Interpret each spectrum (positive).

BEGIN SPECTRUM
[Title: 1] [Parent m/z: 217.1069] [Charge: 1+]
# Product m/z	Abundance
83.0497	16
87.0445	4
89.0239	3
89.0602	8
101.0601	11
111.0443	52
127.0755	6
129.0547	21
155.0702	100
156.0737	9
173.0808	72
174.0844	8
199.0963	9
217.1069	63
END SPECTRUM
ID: The ion is C10H17O5+. Possibly formed in the source. Confidence 0.99. Retention 0.0 min.
Peaks:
- 83.0497 C5H7O+ (C5H10O4 lost)
- 89.0602 C4H9O2+ (C6H8O3 lost)
- 101.0601 C5H9O2+ (C5H8O3 lost)
- 111.0443 C6H7O2+ (C4H10O3 lost)
- 127.0755 C7H11O2+ (C3H6O3 lost)
- 129.0547 C6H9O3+ (C4H8O2 lost)
- 155.0702 C8H11O3+ (C2H6O2 lost)
- 173.0808 C8H13O4+ (C2H4O lost)
- 199.0963 C10H15O4+ (H2O lost)
- 217.1069 precursor

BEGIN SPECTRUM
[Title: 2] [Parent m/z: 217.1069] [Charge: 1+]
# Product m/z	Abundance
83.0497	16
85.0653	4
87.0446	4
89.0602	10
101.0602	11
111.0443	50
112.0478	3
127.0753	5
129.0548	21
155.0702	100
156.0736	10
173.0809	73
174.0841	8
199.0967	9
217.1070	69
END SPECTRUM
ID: The ion is C10H17O5+. Confidence 0.99. Retention 0.1 min.
Peaks:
- 83.0497 C5H7O+ (C5H10O4 lost)
- 87.0446 C4H7O2+ (C6H10O3 lost)
- 89.0602 C4H9O2+ (C6H8O3 lost)
- 101.0602 C5H9O2+ (C5H8O3 lost)
- 111.0443 C6H7O2+ (C4H10O3 lost)
- 127.0753 C7H11O2+ (C3H6O3 lost)
- 129.0548 C6H9O3+ (C4H8O2 lost)
- 155.0702 C8H11O3+ (C2H6O2 lost)
- 173.0809 C8H13O4+ (C2H4O lost)
- 199.0967 C10H15O4+ (H2O lost)
- 217.1070 precursor

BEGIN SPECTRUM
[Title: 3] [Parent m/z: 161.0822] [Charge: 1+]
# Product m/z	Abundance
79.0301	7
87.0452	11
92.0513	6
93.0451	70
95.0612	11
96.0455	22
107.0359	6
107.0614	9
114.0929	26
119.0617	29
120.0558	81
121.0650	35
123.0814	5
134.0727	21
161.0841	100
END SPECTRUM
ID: The ion is C8H9N4+. Confidence 1.00. Retention 0.1 min.
Peaks:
- 79.0301 C4H3N2+ (C4H6N2 lost)
- 92.0513 C6H6N+ (C2H3N3 lost)
- 93.0451 C5H5N2+ (C3H4N2 lost)
- 95.0612 C5H7N2+ (C3H2N2 lost)
- 107.0359 C4H3N4+ (C4H6 lost)
- 107.0614 C6H7N2+ (C2H2N2 lost)
- 119.0617 C7H7N2+ (CH2N2 lost)
- 120.0558 C6H6N3+ (C2H3N lost)
- 134.0727 C7H8N3+ (HCN lost)
- 161.0841 precursor

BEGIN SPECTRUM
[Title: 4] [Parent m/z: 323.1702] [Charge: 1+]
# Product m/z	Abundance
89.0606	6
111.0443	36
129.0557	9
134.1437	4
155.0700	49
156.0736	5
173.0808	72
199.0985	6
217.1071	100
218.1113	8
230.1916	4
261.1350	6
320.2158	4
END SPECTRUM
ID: The ion is C14H27O8+. Confidence 0.98. Retention 0.2 min.
Peaks:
- 89.0606 C4H9O2+
- 111.0443 C6H7O2+
- 129.0557 C6H9O3+ (C8H18O5 lost)
- 155.0700 C8H11O3+ (C6H16O5 lost)
- 173.0808 C8H13O4+ (C6H14O4 lost)
- 217.1071 C10H17O5+ (C4H10O3 lost)
- 261.1350 C12H21O6+ (C2H6O2 lost)

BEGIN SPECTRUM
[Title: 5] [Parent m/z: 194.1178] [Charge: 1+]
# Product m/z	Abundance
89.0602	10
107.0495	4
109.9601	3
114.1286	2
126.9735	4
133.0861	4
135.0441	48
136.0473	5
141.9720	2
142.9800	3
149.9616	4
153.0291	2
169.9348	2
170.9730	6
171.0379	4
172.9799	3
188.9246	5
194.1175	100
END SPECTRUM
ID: The ion is C11H16NO2+. Confidence 0.99. Retention 0.2 min.
Peaks:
- 107.0495 C7H7O+ (C4H9NO lost)
- 135.0441 C8H7O2+ (C3H9N lost)
- 194.1175 precursor

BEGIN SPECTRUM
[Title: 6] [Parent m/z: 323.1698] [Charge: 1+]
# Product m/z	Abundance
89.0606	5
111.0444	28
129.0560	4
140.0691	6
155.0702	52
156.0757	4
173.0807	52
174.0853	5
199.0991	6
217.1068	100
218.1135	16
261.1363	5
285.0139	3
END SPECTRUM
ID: The ion is C14H27O8+. Confidence 0.98. Retention 0.3 min.
Peaks:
- 89.0606 C4H9O2+
- 111.0444 C6H7O2+
- 155.0702 C8H11O3+ (C6H16O5 lost)
- 173.0807 C8H13O4+ (C6H14O4 lost)
- 217.1068 C10H17O5+ (C4H10O3 lost)
- 261.1363 C12H21O6+ (C2H6O2 lost)

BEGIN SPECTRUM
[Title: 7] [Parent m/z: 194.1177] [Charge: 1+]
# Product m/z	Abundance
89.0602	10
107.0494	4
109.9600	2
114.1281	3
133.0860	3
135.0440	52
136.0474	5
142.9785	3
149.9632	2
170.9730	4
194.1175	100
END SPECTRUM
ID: The ion is C11H16NO2+. Confidence 0.99. Retention 0.3 min.
Peaks:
- 107.0494 C7H7O+ (C4H9NO lost)
- 135.0440 C8H7O2+ (C3H9N lost)
- 194.1175 precursor

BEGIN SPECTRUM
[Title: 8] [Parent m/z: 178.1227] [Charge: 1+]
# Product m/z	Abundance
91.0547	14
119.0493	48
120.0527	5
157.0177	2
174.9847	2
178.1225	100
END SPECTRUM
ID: The ion is C11H16NO+. Confidence 1.00. Retention 0.3 min.
Peaks:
- 91.0547 C7H7+ (C4H9NO lost)
- 119.0493 C8H7O+ (C3H9N lost)
- 178.1225 precursor

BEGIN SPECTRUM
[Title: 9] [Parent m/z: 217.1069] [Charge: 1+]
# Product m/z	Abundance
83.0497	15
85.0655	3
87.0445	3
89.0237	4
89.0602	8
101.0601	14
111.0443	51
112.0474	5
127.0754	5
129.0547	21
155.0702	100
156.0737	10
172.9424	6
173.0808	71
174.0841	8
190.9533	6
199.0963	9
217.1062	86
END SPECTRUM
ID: The ion is C10H17O5+. Confidence 0.99. Retention 0.4 min.
Peaks:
- 83.0497 C5H7O+ (C5H10O4 lost)
- 89.0602 C4H9O2+ (C6H8O3 lost)
- 101.0601 C5H9O2+ (C5H8O3 lost)
- 111.0443 C6H7O2+ (C4H10O3 lost)
- 127.0754 C7H11O2+ (C3H6O3 lost)
- 129.0547 C6H9O3+ (C4H8O2 lost)
- 155.0702 C8H11O3+ (C2H6O2 lost)
- 173.0808 C8H13O4+ (C2H4O lost)
- 199.0963 C10H15O4+ (H2O lost)
- 217.1062 precursor

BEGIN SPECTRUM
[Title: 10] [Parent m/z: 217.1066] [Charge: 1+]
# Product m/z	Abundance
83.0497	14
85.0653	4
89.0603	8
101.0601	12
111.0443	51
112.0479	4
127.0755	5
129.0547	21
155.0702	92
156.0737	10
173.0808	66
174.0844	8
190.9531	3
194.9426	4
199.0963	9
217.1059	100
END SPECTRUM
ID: The ion is C10H17O5+. Confidence 0.99. Retention 0.5 min.
Peaks:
- 83.0497 C5H7O+ (C5H10O4 lost)
- 89.0603 C4H9O2+ (C6H8O3 lost)
- 101.0601 C5H9O2+ (C5H8O3 lost)
- 111.0443 C6H7O2+ (C4H10O3 lost)
- 127.0755 C7H11O2+ (C3H6O3 lost)
- 129.0547 C6H9O3+ (C4H8O2 lost)
- 155.0702 C8H11O3+ (C2H6O2 lost)
- 173.0808 C8H13O4+ (C2H4O lost)
- 199.0963 C10H15O4+ (H2O lost)
- 217.1059 precursor

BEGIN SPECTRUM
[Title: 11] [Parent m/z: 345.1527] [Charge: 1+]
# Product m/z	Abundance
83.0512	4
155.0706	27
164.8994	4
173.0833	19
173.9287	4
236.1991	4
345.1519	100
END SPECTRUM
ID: The ion is C14H26NaO8+. Another ion of the same compound would help confirm this. Confidence 0.97. Retention 0.5 min.
Peaks:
- 155.0706 C8H11O3+ (C6H15NaO5 lost)
- 173.0833 C8H13O4+ (C6H13NaO4 lost)
- 345.1519 precursor

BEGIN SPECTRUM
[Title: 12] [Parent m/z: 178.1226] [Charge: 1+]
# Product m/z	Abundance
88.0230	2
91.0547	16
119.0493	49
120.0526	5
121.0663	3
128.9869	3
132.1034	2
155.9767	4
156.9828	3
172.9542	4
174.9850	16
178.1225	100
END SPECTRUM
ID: The ion is C11H16NO+. Confidence 1.00. Retention 0.6 min.
Peaks:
- 91.0547 C7H7+ (C4H9NO lost)
- 119.0493 C8H7O+ (C3H9N lost)
- 121.0663 C8H9O+ (C3H7N lost)
- 178.1225 precursor

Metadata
Mass spectrometer: Q Exactive
Study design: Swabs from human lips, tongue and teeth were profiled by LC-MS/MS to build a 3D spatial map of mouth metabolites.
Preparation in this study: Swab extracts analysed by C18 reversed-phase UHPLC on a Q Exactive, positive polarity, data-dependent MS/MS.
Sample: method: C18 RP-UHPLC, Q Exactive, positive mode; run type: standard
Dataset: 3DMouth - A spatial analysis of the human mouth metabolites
